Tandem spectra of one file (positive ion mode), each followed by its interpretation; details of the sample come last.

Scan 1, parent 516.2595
picco 69.0344 int. 37 <C4H5O+>
picco 79.0551 int. 19 <C6H7+>
picco 83.0498 int. 19 <C5H7O+>
picco 91.0548 int. 22 <C7H7+>
picco 105.0703 int. 23 <C8H9+>
picco 106.0654 int. 17 <C7H8N+>
picco 119.0859 int. 18 <C9H11+>
picco 120.0809 int. 64 <C8H10N+>
picco 121.0650 int. 29 <C8H9O+>
picco 133.1014 int. 18 <C10H13+>
picco 147.0804 int. 25 <C10H11O+>
picco 148.0754 int. 25 <C9H10NO+>
picco 162.0912 int. 37 <C10H12NO+>
picco 162.1277 int. 119 <C11H16N+>
picco 164.1438 int. 22 <C11H18N+>
picco 176.1435 int. 25 <C12H18N+>
picco 190.1224 int. 33 <C12H16NO+>
picco 204.1020 int. 19 <C12H14NO2+>
picco 204.1384 int. 291 <C13H18NO+>
picco 218.1178 int. 22 <C13H16NO2+>
picco 232.1696 int. 138 <C15H22NO+>
picco 239.0916 int. 24 <C12H15O5+>
picco 250.1802 int. 42 <C15H24NO2+>
picco 260.1646 int. 253 <C16H22NO2+>
picco 265.0705 int. 111 <C13H13O6+>
picco 278.1751 int. 128 <C16H24NO3+>
picco 335.1132 int. 18 <C17H19O7+ (C11H19NO lost)>
picco 516.2592 int. 1000 <precursor>
ID: Composition C28H38NO8+; not identified further. Collision energy 27.5.

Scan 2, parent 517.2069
picco 123.0443 int. 1000 <C7H7O2+>
picco 139.0390 int. 594 <C7H7O3+>
picco 151.0390 int. 56 <C8H7O3+>
picco 273.0758 int. 148 <C15H13O5+>
ID: Ion formula probably C27H33O10+. Collision energy 27.5.

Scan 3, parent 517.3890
picco 55.0551 int. 156 <C4H7+>
picco 67.0551 int. 340 <C5H7+>
picco 69.0707 int. 174 <C5H9+>
picco 79.0550 int. 278 <C6H7+>
picco 81.0706 int. 403 <C6H9+>
picco 83.0863 int. 107 <C6H11+>
picco 91.0549 int. 242 <C7H7+>
picco 93.0705 int. 328 <C7H9+>
picco 95.0861 int. 322 <C7H11+>
picco 105.0704 int. 287 <C8H9+>
picco 107.0860 int. 237 <C8H11+>
picco 109.1016 int. 138 <C8H13+>
picco 117.0704 int. 87 <C9H9+>
picco 119.0859 int. 251 <C9H11+>
picco 121.1015 int. 194 <C9H13+>
picco 131.0858 int. 207 <C10H11+>
picco 133.1014 int. 174 <C10H13+>
picco 135.1170 int. 106 <C10H15+>
picco 145.1013 int. 182 <C11H13+>
picco 147.1169 int. 139 <C11H15+>
picco 149.1327 int. 78 <C11H17+>
picco 159.1170 int. 134 <C12H15+>
picco 161.1327 int. 90 <C12H17+>
picco 173.1328 int. 110 <C13H17+>
picco 425.3417 int. 159 <C29H45O2+ (C3H8O3 lost)>
picco 443.3529 int. 78 <C29H47O3+ (C3H6O2 lost)>
picco 499.3782 int. 227 <C32H51O4+ (H2O lost)>
picco 517.3895 int. 1000 <precursor>
ID: Composition C32H53O5+; not identified further. Collision energy 27.5.

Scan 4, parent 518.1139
picco 53.0395 int. 36
picco 69.0343 int. 118 <C4H5O+>
picco 71.0500 int. 33
picco 81.0342 int. 111 <C5H5O+>
picco 85.0292 int. 42 <C4H5O2+>
picco 97.0292 int. 35
picco 99.0447 int. 53 <C5H7O2+>
picco 109.0289 int. 80 <C6H5O2+>
picco 127.0393 int. 77 <C6H7O3+>
picco 191.0340 int. 74 <C10H7O4+>
picco 203.0346 int. 47 <C11H7O4+>
picco 219.0289 int. 118 <C11H7O5+>
picco 221.0082 int. 239
picco 231.0294 int. 43 <C12H7O5+>
picco 233.0078 int. 67
picco 239.0189 int. 54 <C10H7O7+>
picco 247.0237 int. 112 <C12H7O6+>
picco 259.0245 int. 36
picco 275.0186 int. 191 <C13H7O7+>
picco 277.0333 int. 50
picco 293.0289 int. 43 <C13H9O8+>
picco 303.0136 int. 77
picco 321.0241 int. 47 <C14H9O9+ (C6H15NO6 lost)>
picco 339.0350 int. 106 <C14H11O10+ (C6H13NO5 lost)>
picco 465.0654 int. 46
picco 483.0771 int. 1000 <C20H19O14+ (H2O + NH3 lost)>
picco 484.0803 int. 63
ID: Likely formula C20H20O15 ([M+NH4]+, ion C20H24NO15+). Collision energy 27.5.

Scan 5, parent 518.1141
picco 53.0394 int. 34
picco 55.0187 int. 34
picco 69.0343 int. 102 <C4H5O+>
picco 81.0343 int. 108 <C5H5O+>
picco 85.0292 int. 52 <C4H5O2+>
picco 99.0447 int. 62 <C5H7O2+>
picco 109.0291 int. 73 <C6H5O2+>
picco 127.0391 int. 85 <C6H7O3+>
picco 163.0395 int. 32
picco 191.0340 int. 94 <C10H7O4+>
picco 193.0138 int. 32
picco 203.0340 int. 31
picco 219.0291 int. 123 <C11H7O5+>
picco 221.0082 int. 250
picco 231.0284 int. 47 <C12H7O5+>
picco 233.0080 int. 66
picco 239.0191 int. 55 <C10H7O7+>
picco 247.0236 int. 118 <C12H7O6+>
picco 259.0236 int. 54 <C13H7O6+>
picco 275.0186 int. 227 <C13H7O7+>
picco 277.0352 int. 44 <C13H9O7+>
picco 303.0127 int. 81
picco 321.0256 int. 46 <C14H9O9+ (C6H15NO6 lost)>
picco 339.0352 int. 102 <C14H11O10+ (C6H13NO5 lost)>
picco 465.0656 int. 32
picco 483.0772 int. 1000 <C20H19O14+ (H2O + NH3 lost)>
picco 484.0803 int. 84
ID: Likely formula C20H20O15 ([M+NH4]+, ion C20H24NO15+). Collision energy 27.5.

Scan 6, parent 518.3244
picco 60.0817 int. 70 <C3H10N+>
picco 71.0738 int. 38
picco 86.0971 int. 352 <C5H12N+>
picco 98.9847 int. 43 <H4O4P+>
picco 104.1074 int. 33
picco 125.0001 int. 252 <C2H6O4P+>
picco 184.0735 int. 1000 <C5H15NO4P+>
ID: LPC 18:3, C26H48NO7P, [M+H]+; lysophosphatidylcholine by its class-specific fragments. The chain is known only by its carbons and double bonds. Collision energy 27.5.

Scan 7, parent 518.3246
picco 60.0817 int. 183 <C3H10N+>
picco 71.0738 int. 73
picco 86.0971 int. 516 <C5H12N+>
picco 98.9847 int. 50 <H4O4P+>
picco 104.1075 int. 1000 <C5H14NO+>
picco 125.0001 int. 295 <C2H6O4P+>
picco 184.0735 int. 962 <C5H15NO4P+>
picco 500.3137 int. 70 <C26H47NO6P+ (H2O lost)>
picco 518.3243 int. 193 <precursor>
ID: Fragments are those of a lysophosphatidylcholine. Mass fits LPC 18:3, C26H48NO7P, as [M+H]+. Collision energy 27.5.

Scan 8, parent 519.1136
picco 69.0343 int. 332 <C4H5O+>
picco 85.0291 int. 115 <C4H5O2+>
picco 97.0290 int. 924 <C5H5O2+>
picco 115.0393 int. 32
picco 137.0236 int. 48 <C7H5O3+>
picco 153.0182 int. 56 <C7H5O4+>
picco 157.0497 int. 252 <C7H9O4+>
picco 217.0707 int. 48 <C9H13O6+>
picco 229.0498 int. 48 <C13H9O4+>
picco 257.0445 int. 37
picco 303.0500 int. 1000 <C15H11O7+>
picco 304.0537 int. 44
picco 315.0505 int. 34
picco 381.0600 int. 31
ID: Likely formula C24H22O13 ([M+H]+, ion C24H23O13+). Likely class: Flavonoids. Collision energy 27.5.

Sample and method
Organism listed for the study: Persicaria chinensis
Mass spectrometer: Q Exactive
Dataset: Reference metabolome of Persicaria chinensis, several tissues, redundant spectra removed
